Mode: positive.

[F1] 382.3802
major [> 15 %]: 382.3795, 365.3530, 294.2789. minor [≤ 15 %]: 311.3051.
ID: Likely formula C23H47N3O ([M+H]+, ion C23H48N3O+). Likely class: Carboximidic acids and derivatives. Estimated probability 0.99. Eluted at 267 s.
Fragment ions: 294.2789 C19H36NO+; 311.3051 C19H39N2O+; 365.3530 C23H45N2O+; 382.3795 C23H48N3O+ (precursor)

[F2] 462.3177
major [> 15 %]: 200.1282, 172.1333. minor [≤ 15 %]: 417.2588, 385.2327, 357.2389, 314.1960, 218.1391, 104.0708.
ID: Likely formula C22H40N2O7 ([M+NH4]+, ion C22H44N3O7+). Likely class: Peptidomimetics. Estimated probability 0.93. Eluted at 272 s.
Fragment ions: 104.0708 C4H10NO2+; 172.1333 C9H18NO2+; 200.1282 C10H18NO3+; 218.1391 C10H20NO4+; 314.1960 C16H28NO5+; 357.2389 C18H33N2O5+

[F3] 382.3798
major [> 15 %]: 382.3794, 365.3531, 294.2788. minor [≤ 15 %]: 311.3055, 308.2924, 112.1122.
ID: Likely formula C23H47N3O ([M+H]+, ion C23H48N3O+). Likely class: Carboximidic acids and derivatives. Estimated probability 0.99. Eluted at 278 s.
Fragment ions: 294.2788 C19H36NO+; 311.3055 C19H39N2O+; 365.3531 C23H45N2O+; 382.3794 C23H48N3O+ (precursor)

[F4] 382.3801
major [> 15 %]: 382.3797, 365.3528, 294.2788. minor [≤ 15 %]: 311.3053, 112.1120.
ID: Likely formula C23H47N3O ([M+H]+, ion C23H48N3O+). Estimated probability 0.99. Eluted at 283 s.
Fragment ions: 294.2788 C19H36NO+; 311.3053 C19H39N2O+; 365.3528 C23H45N2O+; 382.3797 C23H48N3O+ (precursor)

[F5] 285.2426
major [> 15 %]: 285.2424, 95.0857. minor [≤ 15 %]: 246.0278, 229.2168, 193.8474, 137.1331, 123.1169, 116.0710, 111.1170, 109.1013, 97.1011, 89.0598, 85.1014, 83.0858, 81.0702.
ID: Ion formula C17H33O3+; adduct and structure open. Estimated probability 1.00. Eluted at 285 s.
Fragment ions: 81.0702 C6H9+; 83.0858 C6H11+; 85.1014 C6H13+; 95.0857 C7H11+; 97.1011 C7H13+; 109.1013 C8H13+; 111.1170 C8H15+; 123.1169 C9H15+; 137.1331 C10H17+; 229.2168 C14H29O2+; 285.2424 C17H33O3+ (precursor)

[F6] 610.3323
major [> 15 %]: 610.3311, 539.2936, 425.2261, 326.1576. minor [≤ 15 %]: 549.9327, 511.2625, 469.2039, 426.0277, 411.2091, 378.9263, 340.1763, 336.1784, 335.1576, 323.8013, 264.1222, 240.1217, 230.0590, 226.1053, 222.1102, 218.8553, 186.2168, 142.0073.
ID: Unknown. Eluted at 287 s.

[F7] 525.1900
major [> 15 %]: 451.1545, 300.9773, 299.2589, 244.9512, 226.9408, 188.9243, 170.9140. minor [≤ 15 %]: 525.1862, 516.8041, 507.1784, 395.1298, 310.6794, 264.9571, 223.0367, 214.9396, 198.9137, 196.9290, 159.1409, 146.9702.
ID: No annotation. Eluted at 294 s.

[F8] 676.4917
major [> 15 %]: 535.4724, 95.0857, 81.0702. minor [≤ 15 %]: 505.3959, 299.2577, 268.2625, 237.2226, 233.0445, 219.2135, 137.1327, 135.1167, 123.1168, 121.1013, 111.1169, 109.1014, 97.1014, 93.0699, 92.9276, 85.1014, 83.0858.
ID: PE 31:1, C36H70NO8P, [M+H]+; phosphatidylethanolamine by its class-specific fragments. Eluted at 295 s.
Fragment ions: 81.0702 C6H9+; 83.0858 C6H11+; 95.0857 C7H11+; 97.1014 C7H13+; 109.1014 C8H13+; 111.1169 C8H15+; 121.1013 C9H13+; 123.1168 C9H15+; 135.1167 C10H15+; 137.1327 C10H17+; 535.4724 C34H63O4+

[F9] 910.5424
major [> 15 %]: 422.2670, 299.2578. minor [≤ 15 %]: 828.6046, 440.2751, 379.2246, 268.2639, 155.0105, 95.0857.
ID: Unassigned. Eluted at 297 s.

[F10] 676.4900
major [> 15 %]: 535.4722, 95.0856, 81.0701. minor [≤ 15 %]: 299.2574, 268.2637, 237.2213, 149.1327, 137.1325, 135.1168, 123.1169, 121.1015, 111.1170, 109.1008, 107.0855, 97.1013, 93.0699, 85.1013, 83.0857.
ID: Fragments are those of a phosphatidylethanolamine. Mass fits PE 31:1, C36H70NO8P, as [M+H]+. Eluted at 298 s.
Fragment ions: 81.0701 C6H9+; 83.0857 C6H11+; 95.0856 C7H11+; 97.1013 C7H13+; 107.0855 C8H11+; 109.1008 C8H13+; 121.1015 C9H13+; 123.1169 C9H15+; 135.1168 C10H15+; 137.1325 C10H17+; 268.2637 C17H34NO+; 299.2574 C18H35O3+; 535.4722 C34H63O4+

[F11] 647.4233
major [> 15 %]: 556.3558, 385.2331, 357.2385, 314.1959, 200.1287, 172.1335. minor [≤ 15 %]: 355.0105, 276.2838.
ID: Unassigned. Eluted at 299 s.

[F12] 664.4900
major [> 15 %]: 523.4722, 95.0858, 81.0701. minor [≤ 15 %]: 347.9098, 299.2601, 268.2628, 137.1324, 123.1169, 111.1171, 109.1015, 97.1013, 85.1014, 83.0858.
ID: phosphatidylethanolamine; PE 30:0; C35H70NO8P; [M+H]+. Sum composition; the individual chains are not resolved. Eluted at 300 s.
Fragment ions: 81.0701 C6H9+; 83.0858 C6H11+; 95.0858 C7H11+; 97.1013 C7H13+; 109.1015 C8H13+; 111.1171 C8H15+; 123.1169 C9H15+; 523.4722 C33H63O4+

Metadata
Species: Bacillus cereus
Instrument: Q Exactive
Preparation in this study: Solid LB culture, 48 h; LC-MS/MS on a Q Exactive.
Time: 48 h
Genotype: tasA mutant
Medium: LB agar
Strain: AH187
Data set: Baccereus
